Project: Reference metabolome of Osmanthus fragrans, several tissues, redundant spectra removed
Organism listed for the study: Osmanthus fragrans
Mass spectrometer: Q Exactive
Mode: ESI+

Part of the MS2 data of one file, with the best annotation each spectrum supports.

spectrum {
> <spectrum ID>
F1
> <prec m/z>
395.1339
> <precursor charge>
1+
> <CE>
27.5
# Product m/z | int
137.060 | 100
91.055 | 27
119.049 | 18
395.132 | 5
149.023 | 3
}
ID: Fragment formulas: 137.060 C8H9O2+, 119.049 C8H7O+, 91.055 C7H7+. Ion formula C19H23O9+; adduct and structure open. Class: Phenols. Confidence 0.99.

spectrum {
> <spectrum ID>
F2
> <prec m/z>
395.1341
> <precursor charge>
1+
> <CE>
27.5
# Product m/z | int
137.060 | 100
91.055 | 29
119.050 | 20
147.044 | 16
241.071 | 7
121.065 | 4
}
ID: Assigned ions: 241.071 C11H13O6+, 147.044 C9H7O2+, 137.060 C8H9O2+, 119.050 C8H7O+, 91.055 C7H7+. Ion formula C19H23O9+; adduct and structure open. Confidence 0.99.

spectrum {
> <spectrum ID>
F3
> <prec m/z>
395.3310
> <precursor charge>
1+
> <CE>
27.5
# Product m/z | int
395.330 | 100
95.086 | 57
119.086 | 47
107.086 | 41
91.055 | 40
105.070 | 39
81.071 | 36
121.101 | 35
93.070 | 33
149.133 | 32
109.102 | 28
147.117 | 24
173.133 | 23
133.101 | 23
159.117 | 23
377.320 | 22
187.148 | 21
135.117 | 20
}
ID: Main product ions: 119.086 C9H11+, 107.086 C8H11+, 105.070 C8H9+, 95.086 C7H11+, 91.055 C7H7+, 81.071 C6H9+. Ion formula C28H43O+; adduct and structure open. Class: Steroids and steroid derivatives. Confidence 1.00.

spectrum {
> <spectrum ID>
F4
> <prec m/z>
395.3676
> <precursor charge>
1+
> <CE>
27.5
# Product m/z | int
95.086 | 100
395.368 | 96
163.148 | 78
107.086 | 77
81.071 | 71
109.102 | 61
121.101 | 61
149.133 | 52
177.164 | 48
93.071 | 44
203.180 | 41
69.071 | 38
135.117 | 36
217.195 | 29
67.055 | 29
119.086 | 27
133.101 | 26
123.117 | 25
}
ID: Fragments: 163.148 C12H19+, 107.086 C8H11+, 95.086 C7H11+, 81.071 C6H9+. Ion formula C29H47+; adduct and structure open. Confidence 0.99.

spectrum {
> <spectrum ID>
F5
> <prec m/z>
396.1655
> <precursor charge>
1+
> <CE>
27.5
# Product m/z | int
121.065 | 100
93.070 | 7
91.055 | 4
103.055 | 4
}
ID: Peaks explained: 121.065 C8H9O+, 103.055 C8H7+, 93.070 C7H9+, 91.055 C7H7+. Ion C19H26NO8+, likely [M+NH4]+ of C19H22O8; structure open. Confidence 0.79.

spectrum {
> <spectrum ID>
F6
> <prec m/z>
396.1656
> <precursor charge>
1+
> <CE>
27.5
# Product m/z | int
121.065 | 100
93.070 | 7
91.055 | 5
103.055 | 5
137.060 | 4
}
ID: Fragments: 121.065 C8H9O+, 93.070 C7H9+. Ion C19H26NO8+, likely [M+NH4]+ of C19H22O8; structure open. Confidence 0.79.

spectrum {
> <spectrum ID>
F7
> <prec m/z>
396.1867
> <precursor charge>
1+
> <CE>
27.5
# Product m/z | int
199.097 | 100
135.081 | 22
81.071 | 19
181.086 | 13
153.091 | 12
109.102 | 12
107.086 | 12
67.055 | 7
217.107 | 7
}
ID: Fragments: 199.097 C10H15O4+, 135.081 C9H11O+. Ion C16H30NO10+, likely [M+NH4]+ of C16H26O10; structure open. Confidence 0.96.

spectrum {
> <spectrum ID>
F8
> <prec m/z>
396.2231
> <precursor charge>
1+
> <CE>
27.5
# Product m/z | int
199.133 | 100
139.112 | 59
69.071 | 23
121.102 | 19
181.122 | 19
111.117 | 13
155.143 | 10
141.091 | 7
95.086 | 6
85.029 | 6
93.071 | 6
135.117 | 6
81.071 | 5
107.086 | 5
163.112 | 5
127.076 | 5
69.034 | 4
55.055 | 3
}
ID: Assigned ions: 199.133 C11H19O3+, 139.112 C9H15O+, 69.071 C5H9+. Ion C17H34NO9+, likely [M+NH4]+ of C17H30O9; structure open. Confidence 0.99.
